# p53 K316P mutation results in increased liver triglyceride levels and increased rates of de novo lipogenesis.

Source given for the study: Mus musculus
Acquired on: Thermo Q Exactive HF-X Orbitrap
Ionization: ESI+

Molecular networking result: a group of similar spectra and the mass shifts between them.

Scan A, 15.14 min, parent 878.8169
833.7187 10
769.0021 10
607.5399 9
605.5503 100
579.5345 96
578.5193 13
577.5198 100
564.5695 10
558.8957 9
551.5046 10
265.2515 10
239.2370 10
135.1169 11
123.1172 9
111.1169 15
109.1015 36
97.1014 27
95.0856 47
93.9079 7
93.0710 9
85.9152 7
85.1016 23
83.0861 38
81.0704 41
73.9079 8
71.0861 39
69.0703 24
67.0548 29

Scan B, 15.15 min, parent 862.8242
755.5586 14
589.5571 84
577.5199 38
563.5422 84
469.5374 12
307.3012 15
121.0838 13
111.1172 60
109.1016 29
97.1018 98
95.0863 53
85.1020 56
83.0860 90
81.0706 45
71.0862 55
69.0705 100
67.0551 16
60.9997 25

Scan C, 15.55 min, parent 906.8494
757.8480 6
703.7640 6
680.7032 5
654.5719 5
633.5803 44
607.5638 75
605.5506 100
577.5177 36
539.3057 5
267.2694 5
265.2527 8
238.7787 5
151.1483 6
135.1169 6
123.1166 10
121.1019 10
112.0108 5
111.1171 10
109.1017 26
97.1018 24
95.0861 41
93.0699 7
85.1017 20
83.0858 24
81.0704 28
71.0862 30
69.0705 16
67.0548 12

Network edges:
A to C: +28.0325, +C2H4
B to A: +15.9927, +O

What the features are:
A: [M+NH4]+ of TG 52:1, C55H104O6 (rule-based lipid annotation).
C: Peaks explained: 605.5506 C39H73O4+, 109.1017 C8H13+, 97.1018 C7H13+, 95.0861 C7H11+, 81.0704 C6H9+, 71.0862 C5H11+. Ion C57H112NO6+, likely [M+NH4]+ of C57H108O6; structure open. Likely class: Glycerolipids.
B: Ion C55H108NO5+, likely [M+NH4]+ of C55H104O5; structure open. Likely class: Glycerolipids.
